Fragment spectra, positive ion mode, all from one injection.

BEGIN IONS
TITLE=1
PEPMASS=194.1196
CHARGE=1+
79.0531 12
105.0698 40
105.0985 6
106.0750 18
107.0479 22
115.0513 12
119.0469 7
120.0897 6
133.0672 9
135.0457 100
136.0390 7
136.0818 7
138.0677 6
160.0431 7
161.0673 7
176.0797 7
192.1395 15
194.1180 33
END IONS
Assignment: The ion is C11H16NO2+. Estimated probability 1.00. tR 392 s.
Fragment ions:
  194.1180 precursor
  136.0390 C7H6NO2+
  135.0457 C8H7O2+
  107.0479 C7H7O+
  105.0698 C8H9+
  79.0531 C6H7+

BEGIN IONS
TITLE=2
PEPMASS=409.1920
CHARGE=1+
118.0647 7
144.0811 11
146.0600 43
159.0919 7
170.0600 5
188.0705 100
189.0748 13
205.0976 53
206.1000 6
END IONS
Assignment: The ion is C22H25N4O4+. Class: Indoles and derivatives. Estimated probability 0.99. tR 368 s.
Fragment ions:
  205.0976 C11H13N2O2+
  188.0705 C11H10NO2+
  170.0600 C11H8NO+
  159.0919 C10H11N2+
  146.0600 C9H8NO+
  144.0811 C10H10N+
  118.0647 C8H8N+

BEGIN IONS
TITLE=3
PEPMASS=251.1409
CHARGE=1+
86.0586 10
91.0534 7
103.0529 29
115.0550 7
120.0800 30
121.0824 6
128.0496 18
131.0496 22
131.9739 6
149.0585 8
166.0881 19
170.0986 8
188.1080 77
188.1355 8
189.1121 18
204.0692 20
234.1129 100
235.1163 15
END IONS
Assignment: Ion C13H19N2O3+, likely [M+H]+ of C13H18N2O3; structure open. Class: Carboxylic acids and derivatives. Estimated probability 0.90. tR 395 s.
Ranked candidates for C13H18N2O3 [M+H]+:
  2-(4-aminobutanoylamino)-3-phenylpropanoic acid, NCCCC(=O)NC(Cc1ccccc1)C(=O)O (in silico), p=21%
  not listed, p=79%
Fragment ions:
  234.1129 C13H16NO3+
  188.1080 C12H14NO+
  170.0986 C12H12N+
  166.0881 C9H12NO2+
  149.0585 C9H9O2+
  131.0496 C9H7O+
  128.0496 C9H6N+
  120.0800 C8H10N+
  115.0550 C9H7+
  103.0529 C8H7+
  91.0534 C7H7+
  86.0586 C4H8NO+

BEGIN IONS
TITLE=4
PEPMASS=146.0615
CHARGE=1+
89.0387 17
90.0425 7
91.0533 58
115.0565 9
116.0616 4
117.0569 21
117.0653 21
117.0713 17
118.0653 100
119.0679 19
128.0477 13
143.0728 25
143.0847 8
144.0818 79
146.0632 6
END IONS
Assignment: The ion is C9H8NO+. Class: Indoles and derivatives. Possibly formed in the source. Estimated probability 1.00. tR 368 s.
Fragment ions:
  118.0653 C8H8N+
  91.0533 C7H7+
  89.0387 C7H5+

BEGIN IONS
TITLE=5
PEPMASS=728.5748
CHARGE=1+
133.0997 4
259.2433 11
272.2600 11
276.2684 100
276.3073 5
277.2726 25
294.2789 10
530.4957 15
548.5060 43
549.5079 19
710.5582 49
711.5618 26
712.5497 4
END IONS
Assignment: Lipid HexCer 35:2;O3 (C41H77NO9, [M+H]+); chains and positions are not fixed. Estimated probability 0.95. tR 949 s.
Fragment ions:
  710.5582 C41H76NO8+
  548.5060 C35H66NO3+
  530.4957 C35H64NO2+
  294.2789 C19H36NO+
  276.2684 C19H34N+
  272.2600 C16H34NO2+
  259.2433 C19H31+
  133.0997 C10H13+

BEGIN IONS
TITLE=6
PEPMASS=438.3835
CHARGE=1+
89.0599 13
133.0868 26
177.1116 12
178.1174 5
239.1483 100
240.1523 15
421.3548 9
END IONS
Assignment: Ion C23H52NO6+, likely [M+NH4]+ of C23H48O6; structure open. Class: Organooxygen compounds. Estimated probability 0.91. tR 908 s.
Ranked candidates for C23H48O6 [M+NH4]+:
  2-[2-[2-[2-(2-tridecoxyethoxy)ethoxy]ethoxy]ethoxy]ethanol, CCCCCCCCCCCCCOCCOCCOCCOCCOCCO, p=16%
  CCCCCCCCCCCC(C)OCCOCCOCCOCCOCCO (in silico), p=12%
  not listed, p=72%
Fragment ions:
  421.3548 C23H49O6+
  239.1483 C10H23O6+

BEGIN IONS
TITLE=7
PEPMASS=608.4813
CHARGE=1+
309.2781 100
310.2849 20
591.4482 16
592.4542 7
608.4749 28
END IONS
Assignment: Ion C32H66NO9+, likely [M+NH4]+ of C32H62O9; structure open. Class: Fatty Acyls. Estimated probability 0.96. tR 955 s.
Ranked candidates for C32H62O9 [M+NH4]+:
  CCCCCCCCC=CCCCCCCCC(=O)OCCOCCOCCOCCOCCOCCOCCO (in silico), p=16%
  not listed, p=84%
Fragment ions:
  608.4749 precursor
  591.4482 C32H63O9+
  309.2781 C20H37O2+

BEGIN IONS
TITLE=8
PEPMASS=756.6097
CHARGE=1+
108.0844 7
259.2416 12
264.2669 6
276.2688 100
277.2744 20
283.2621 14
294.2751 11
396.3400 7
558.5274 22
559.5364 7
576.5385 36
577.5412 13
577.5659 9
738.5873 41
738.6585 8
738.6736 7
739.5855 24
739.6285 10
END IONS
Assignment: Ion C43H82NO9+, likely [M+H]+ of C43H81NO9; structure open. Class: Sphingolipids. Estimated probability 0.94. tR 942 s.
Fragment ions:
  738.5873 C43H80NO8+
  577.5659 C42H73+
  576.5385 C37H70NO3+
  559.5364 C34H71O5+
  558.5274 C37H68NO2+
  283.2621 C18H35O2+
  276.2688 C19H34N+
  264.2669 C18H34N+
  259.2416 C19H31+

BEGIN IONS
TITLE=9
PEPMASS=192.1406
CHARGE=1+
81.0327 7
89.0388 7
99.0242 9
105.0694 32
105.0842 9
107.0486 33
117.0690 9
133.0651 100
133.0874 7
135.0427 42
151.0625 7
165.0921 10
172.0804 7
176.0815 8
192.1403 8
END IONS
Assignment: The ion is C12H18NO+. Estimated probability 0.94. tR 973 s.
Fragment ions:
  192.1403 precursor
  133.0651 C9H9O+
  117.0690 C9H9+
  107.0486 C7H7O+
  105.0694 C8H9+
  89.0388 C7H5+
  81.0327 C5H5O+

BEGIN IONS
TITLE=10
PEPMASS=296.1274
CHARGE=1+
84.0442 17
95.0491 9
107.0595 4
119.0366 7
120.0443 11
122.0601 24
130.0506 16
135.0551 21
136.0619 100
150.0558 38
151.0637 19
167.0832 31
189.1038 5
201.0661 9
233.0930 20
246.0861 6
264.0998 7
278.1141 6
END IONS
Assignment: Ion C13H18N3O5+, likely [M+H]+ of C13H17N3O5; structure open. Class: Carboxylic acids and derivatives. Estimated probability 0.94. tR 373 s.
Ranked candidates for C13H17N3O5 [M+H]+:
  COC(=O)c1ccc(NNC(=O)CCC(N)C(=O)O)cc1 (in silico), p=19%
  not listed, p=81%
Fragment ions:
  278.1141 C13H16N3O4+
  264.0998 C12H14N3O4+
  246.0861 C12H12N3O3+
  233.0930 C12H13N2O3+
  201.0661 C11H9N2O2+
  189.1038 C11H13N2O+
  167.0832 C8H11N2O2+
  150.0558 C8H8NO2+
  136.0619 C4H10NO4+
  135.0551 C7H7N2O+
  130.0506 C5H8NO3+
  122.0601 C7H8NO+
  120.0443 C7H6NO+
  107.0595 C6H7N2+
  95.0491 C6H7O+
  84.0442 C4H6NO+

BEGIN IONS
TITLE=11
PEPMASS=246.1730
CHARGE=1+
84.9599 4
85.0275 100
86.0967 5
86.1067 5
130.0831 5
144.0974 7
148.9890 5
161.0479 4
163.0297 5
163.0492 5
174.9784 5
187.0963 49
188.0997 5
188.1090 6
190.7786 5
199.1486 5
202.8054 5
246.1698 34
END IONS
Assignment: The ion is C12H24NO4+. Estimated probability 0.96. tR 403 s.
Fragment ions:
  246.1698 precursor
  187.0963 C9H15O4+
  86.0967 C5H12N+
  85.0275 C4H5O2+

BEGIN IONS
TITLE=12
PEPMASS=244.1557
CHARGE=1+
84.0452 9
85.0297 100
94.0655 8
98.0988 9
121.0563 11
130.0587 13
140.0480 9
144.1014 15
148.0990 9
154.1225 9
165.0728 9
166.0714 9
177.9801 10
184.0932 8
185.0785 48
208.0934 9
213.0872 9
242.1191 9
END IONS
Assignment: Fragments are those of a acylcarnitine. Mass fits CAR 5:1, C12H21NO4, as [M+H]+. Double-bond position and branching are not determined. tR 391 s.
Fragment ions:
  154.1225 C9H16NO+
  144.1014 C7H14NO2+
  94.0655 C6H8N+
  85.0297 C4H5O2+
  84.0452 C4H6NO+

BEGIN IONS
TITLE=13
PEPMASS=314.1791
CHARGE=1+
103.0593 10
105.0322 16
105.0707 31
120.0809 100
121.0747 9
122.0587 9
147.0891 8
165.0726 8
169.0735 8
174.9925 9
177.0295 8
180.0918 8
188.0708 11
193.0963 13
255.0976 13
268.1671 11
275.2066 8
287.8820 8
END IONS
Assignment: The ion is C19H24NO3+. Estimated probability 0.93. tR 476 s.
Fragment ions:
  268.1671 C18H22NO+
  188.0708 C11H10NO2+
  122.0587 C7H8NO+
  120.0809 C8H10N+
  105.0707 C8H9+
  105.0322 C7H5O+

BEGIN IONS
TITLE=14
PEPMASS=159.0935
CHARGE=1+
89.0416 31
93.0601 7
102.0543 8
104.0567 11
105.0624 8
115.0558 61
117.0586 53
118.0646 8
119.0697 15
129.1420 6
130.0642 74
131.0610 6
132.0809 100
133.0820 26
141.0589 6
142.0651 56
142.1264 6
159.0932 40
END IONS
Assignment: Ion C10H11N2+, likely [M+H]+ of C10H10N2; structure open. Estimated probability 0.95. tR 369 s.
Fragment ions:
  159.0932 precursor
  142.0651 C10H8N+
  132.0809 C9H10N+
  131.0610 C8H7N2+
  130.0642 C9H8N+
  115.0558 C9H7+

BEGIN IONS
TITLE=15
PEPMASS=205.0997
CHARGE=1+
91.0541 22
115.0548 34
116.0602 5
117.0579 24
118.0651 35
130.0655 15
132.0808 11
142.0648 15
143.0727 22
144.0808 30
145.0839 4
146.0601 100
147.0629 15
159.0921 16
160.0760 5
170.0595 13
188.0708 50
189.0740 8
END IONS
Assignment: The ion is C11H13N2O2+. Class: Indoles and derivatives. Estimated probability 1.00. tR 367 s.
Fragment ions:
  188.0708 C11H10NO2+
  170.0595 C11H8NO+
  160.0760 C10H10NO+
  159.0921 C10H11N2+
  146.0601 C9H8NO+
  144.0808 C10H10N+
  142.0648 C10H8N+
  132.0808 C9H10N+
  130.0655 C9H8N+
  118.0651 C8H8N+
  115.0548 C9H7+
  91.0541 C7H7+

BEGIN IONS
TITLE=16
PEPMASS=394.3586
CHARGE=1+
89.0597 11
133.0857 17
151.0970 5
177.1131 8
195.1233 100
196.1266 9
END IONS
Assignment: Ion C21H48NO5+, likely [M+NH4]+ of C21H44O5; structure open. Class: Organooxygen compounds. Estimated probability 0.94. tR 911 s.
Ranked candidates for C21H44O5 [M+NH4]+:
  2-[2-[2-(2-tridecoxyethoxy)ethoxy]ethoxy]ethanol, CCCCCCCCCCCCCOCCOCCOCCOCCO, p=43%
  2-[2-[2-(2-tridecan-7-yloxyethoxy)ethoxy]ethoxy]ethanol, CCCCCCC(CCCCCC)OCCOCCOCCOCCO, p=3%
  CCCCCCCCCCCC(C)OCCOCCOCCOCCO (in silico), p=3%
  not listed, p=51%
Fragment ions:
  195.1233 C8H19O5+
  151.0970 C6H15O4+

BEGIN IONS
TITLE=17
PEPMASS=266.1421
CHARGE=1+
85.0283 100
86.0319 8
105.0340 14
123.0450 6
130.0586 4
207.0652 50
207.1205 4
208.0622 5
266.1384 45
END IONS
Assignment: The ion is C14H20NO4+. Estimated probability 1.00. tR 419 s.
Fragment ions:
  266.1384 precursor
  208.0622 C10H10NO4+
  207.0652 C11H11O4+
  123.0450 C7H7O2+
  105.0340 C7H5O+
  85.0283 C4H5O2+

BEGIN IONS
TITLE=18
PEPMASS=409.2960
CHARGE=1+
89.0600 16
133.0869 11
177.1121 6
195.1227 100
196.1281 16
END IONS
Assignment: The ion is C22H42NaO5+. Estimated probability 0.91. tR 929 s.
Fragment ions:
  195.1227 C8H19O5+

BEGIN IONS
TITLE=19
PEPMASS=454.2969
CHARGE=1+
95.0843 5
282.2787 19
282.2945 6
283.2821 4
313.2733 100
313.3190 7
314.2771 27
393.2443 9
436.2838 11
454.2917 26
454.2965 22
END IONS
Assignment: Lipid: LPE 16:0 (C21H44NO7P, [M+H]+). tR 827 s.
Fragment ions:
  454.2965 precursor
  454.2917 precursor
  436.2838 C21H43NO6P+
  393.2443 C19H38O6P+
  313.2733 C19H37O3+
  282.2787 C18H36NO+
  95.0843 C7H11+

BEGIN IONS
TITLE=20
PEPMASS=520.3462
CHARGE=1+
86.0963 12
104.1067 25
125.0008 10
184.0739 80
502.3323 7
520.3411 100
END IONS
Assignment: Fragments are those of a lysophosphatidylcholine. Mass fits LPC 18:2, C26H50NO7P, as [M+H]+. tR 817 s.
Fragment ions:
  520.3411 precursor
  502.3323 C26H49NO6P+
  125.0008 C2H6O4P+
  104.1067 C5H14NO+
  86.0963 C5H12N+

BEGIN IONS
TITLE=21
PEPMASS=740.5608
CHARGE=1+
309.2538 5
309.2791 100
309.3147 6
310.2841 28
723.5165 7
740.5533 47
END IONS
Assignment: Ion C38H78NO12+, likely [M+NH4]+ of C38H74O12; structure open. Estimated probability 0.91. tR 953 s.
Ranked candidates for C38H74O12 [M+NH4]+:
  CCCCCCCCC=CCCCCCCCC(=O)OCCOCCOCCOCCOCCOCCOCCOCCOCCOCCO (in silico), p=22%
  not listed, p=78%
Fragment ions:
  740.5533 precursor
  309.3147 C21H41O+
  309.2791 C20H37O2+

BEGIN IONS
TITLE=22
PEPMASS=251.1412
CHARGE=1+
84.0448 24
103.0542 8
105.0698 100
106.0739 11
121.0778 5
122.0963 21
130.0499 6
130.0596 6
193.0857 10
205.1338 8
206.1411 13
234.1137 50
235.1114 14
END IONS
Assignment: Ion C13H19N2O3+, likely [M+H]+ of C13H18N2O3; structure open. Class: Carboxylic acids and derivatives. Estimated probability 0.92. tR 425 s.
Ranked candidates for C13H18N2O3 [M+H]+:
  2-amino-5-oxo-5-(2-phenylethylamino)pentanoic acid, NC(CCC(=O)NCCc1ccccc1)C(=O)O (in silico), p=23%
  not listed, p=77%
Fragment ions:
  234.1137 C13H16NO3+
  205.1338 C12H17N2O+
  193.0857 C11H13O3+
  130.0499 C5H8NO3+
  122.0963 C8H12N+
  121.0778 C7H9N2+
  105.0698 C8H9+
  103.0542 C8H7+
  84.0448 C4H6NO+
